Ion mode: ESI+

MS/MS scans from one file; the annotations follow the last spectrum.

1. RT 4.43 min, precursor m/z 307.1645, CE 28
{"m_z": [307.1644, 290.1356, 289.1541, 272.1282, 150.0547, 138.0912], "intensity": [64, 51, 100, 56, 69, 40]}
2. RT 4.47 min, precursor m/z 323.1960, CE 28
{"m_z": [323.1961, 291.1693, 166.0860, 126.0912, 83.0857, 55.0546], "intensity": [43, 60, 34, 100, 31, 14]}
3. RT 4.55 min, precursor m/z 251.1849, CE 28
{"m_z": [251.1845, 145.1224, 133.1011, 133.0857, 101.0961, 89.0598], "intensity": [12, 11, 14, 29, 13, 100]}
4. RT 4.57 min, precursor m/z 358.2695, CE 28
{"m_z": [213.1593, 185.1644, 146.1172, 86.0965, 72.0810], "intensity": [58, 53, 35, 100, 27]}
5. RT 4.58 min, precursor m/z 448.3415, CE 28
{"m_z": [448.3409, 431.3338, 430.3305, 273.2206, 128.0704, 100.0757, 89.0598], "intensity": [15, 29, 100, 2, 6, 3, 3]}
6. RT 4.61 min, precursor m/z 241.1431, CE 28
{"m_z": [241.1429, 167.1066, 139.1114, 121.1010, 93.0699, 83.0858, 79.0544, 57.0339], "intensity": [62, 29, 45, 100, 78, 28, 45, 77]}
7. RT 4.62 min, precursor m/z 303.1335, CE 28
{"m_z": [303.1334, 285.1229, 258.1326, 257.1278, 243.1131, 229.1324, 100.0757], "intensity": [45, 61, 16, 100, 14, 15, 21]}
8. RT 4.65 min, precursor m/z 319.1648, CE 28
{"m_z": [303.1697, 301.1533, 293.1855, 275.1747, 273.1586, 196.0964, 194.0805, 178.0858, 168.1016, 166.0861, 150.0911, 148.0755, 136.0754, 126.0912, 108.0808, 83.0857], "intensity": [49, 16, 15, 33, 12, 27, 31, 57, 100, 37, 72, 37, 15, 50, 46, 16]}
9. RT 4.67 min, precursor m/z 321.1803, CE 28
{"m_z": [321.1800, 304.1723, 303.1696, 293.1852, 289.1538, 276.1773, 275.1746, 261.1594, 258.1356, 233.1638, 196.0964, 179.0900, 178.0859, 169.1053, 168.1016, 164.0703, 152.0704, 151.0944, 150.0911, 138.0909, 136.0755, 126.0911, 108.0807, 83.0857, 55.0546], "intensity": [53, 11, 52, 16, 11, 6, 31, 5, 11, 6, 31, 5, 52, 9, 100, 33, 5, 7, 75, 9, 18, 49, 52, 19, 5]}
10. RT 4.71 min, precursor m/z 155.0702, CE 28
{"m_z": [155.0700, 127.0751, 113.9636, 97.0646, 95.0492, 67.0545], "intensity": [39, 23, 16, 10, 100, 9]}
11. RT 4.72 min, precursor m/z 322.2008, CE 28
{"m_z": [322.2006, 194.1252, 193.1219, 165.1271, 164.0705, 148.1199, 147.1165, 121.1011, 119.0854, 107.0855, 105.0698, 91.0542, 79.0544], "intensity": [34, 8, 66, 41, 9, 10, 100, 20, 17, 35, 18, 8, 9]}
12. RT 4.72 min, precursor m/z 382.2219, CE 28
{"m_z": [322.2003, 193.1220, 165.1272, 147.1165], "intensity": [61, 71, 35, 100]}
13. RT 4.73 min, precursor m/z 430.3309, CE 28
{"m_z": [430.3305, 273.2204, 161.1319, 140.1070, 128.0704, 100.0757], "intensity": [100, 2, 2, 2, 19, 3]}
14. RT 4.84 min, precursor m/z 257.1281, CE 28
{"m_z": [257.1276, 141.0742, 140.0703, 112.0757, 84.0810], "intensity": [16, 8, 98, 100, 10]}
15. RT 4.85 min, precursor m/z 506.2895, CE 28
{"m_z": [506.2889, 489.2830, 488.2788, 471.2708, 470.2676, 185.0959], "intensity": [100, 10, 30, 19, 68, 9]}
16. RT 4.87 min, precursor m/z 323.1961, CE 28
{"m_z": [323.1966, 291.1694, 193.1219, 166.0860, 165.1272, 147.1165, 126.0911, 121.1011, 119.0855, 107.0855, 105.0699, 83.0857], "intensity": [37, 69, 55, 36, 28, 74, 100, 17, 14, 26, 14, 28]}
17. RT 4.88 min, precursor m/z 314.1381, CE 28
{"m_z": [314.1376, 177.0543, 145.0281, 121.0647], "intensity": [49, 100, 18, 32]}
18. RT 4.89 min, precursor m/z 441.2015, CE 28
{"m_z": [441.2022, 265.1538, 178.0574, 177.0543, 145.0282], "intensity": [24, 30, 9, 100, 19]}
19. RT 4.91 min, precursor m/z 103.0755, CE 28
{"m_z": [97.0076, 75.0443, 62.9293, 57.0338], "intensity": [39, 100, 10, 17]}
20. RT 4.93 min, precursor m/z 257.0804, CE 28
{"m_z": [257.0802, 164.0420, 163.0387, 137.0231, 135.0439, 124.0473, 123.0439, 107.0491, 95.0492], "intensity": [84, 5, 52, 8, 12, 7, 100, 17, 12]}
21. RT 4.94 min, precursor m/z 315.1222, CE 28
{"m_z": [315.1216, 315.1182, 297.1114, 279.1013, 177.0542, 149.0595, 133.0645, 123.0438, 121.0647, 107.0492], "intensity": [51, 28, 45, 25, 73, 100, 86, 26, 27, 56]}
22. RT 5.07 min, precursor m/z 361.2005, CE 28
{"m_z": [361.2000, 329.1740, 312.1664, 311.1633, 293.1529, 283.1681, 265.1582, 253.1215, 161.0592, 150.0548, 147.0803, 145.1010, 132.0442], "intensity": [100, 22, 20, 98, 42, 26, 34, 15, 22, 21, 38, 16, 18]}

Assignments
1 (307.1645): Best ion formula, uncertain: C16H23N2O4+.
2 (323.1960): Likely formula C17H26N2O4 ([M+H]+, ion C17H27N2O4+).
3 (251.1849): Assigned ions: 133.1011 C10H13+, 133.0857 C6H13O3+, 101.0961 C6H13O+, 89.0598 C4H9O2+. The ion is C12H27O5+.
4 (358.2695): Main product ions: 213.1593 C11H21N2O2+, 185.1644 C10H21N2O+, 146.1172 C7H16NO2+, 86.0965 C5H12N+, 72.0810 C4H10N+. Likely formula C18H35N3O4 ([M+H]+, ion C18H36N3O4+).
5 (448.3415): The ion is C27H46NO4+.
6 (241.1431): Peaks explained: 121.1010 C9H13+, 93.0699 C7H9+. The ion is C13H21O4+.
7 (303.1335): Likely formula C16H18N2O4 ([M+H]+, ion C16H19N2O4+).
Possible structures for C16H18N2O4 [M+H]+ (probability): C=CC1=C(C)C(=CC2=C(C)C(CCC(=O)O)C(=O)N2)NC1=O 0.10 | CCC1=C(C)C(=O)NC1=CC1=NC(=O)C(CCC(=O)O)=C1C (in silico) 0.07 | something else 0.83
8 (319.1648): Fragment formulas: 178.0858 C10H12NO2+, 168.1016 C9H14NO2+, 150.0911 C9H12NO+, 148.0755 C9H10NO+, 126.0912 C7H12NO+, 108.0808 C7H10N+. Best ion formula, uncertain: C17H23N2O4+.
9 (321.1803): Assigned ions: 303.1696 C17H23N2O3+, 178.0859 C10H12NO2+, 168.1016 C9H14NO2+, 150.0911 C9H12NO+, 126.0911 C7H12NO+, 108.0807 C7H10N+. Likely formula C17H24N2O4 ([M+H]+, ion C17H25N2O4+).
10 (155.0702): The ion is C8H11O3+.
Possible structures for C8H10O3 [M+H]+ (probability): Syringol, COc1cccc(OC)c1O 0.16 | something else 0.84
11 (322.2008): Fragments: 193.1219 C12H17O2+, 147.1165 C11H15+. The ion is C18H28NO4+.
12 (382.2219): Peaks explained: 322.2003 C18H28NO4+, 193.1220 C12H17O2+, 165.1272 C11H17O+, 147.1165 C11H15+. The ion is C20H32NO6+.
13 (430.3309): The ion is C27H44NO3+.
14 (257.1281): The ion is C15H17N2O2+.
15 (506.2895): Assigned ions: 488.2788 C31H38NO4+, 470.2676 C31H36NO3+, 185.0959 C13H13O+. Precursor ion composition C31H40NO5+; no structure assigned.
16 (323.1961): Likely formula C17H26N2O4 ([M+H]+, ion C17H27N2O4+).
17 (314.1381): The ion is C18H20NO4+.
18 (441.2015): C24H28N2O6, seen as [M+H]+; assigned to Diferuloyl putrescine, COc1cc(C=CC(=O)NCCCCNC(=O)C=Cc2ccc(O)c(OC)c2)ccc1O.
Possible structures for C24H28N2O6 [M+H]+ (probability): Diferuloyl putrescine, COc1cc(C=CC(=O)NCCCCNC(=O)C=Cc2ccc(O)c(OC)c2)ccc1O 0.95 | something else 0.05
19 (103.0755): Peaks explained: 75.0443 C3H7O2+, 57.0338 C3H5O+. The ion is C5H11O2+.
Possible structures for C5H10O2 [M+H]+ (probability): Ethyl propionate, CCOC(=O)CC 0.21 | Methyl butyrate, CCCC(=O)OC 0.05 | 2-ethoxy-3-methyloxirane, CCOC1OC1C 0.05 | something else 0.69
20 (257.0804): Fragments: 163.0387 C9H7O3+, 135.0439 C8H7O2+, 123.0439 C7H7O2+, 107.0491 C7H7O+. Putatively Dihydrodaidzein (C15H12O4, [M+H]+): O=C1c2ccc(O)cc2OCC1c1ccc(O)cc1 Stereochemistry is not determined.
21 (315.1222): No annotation.
22 (361.2005): The ion is C21H29O5+.
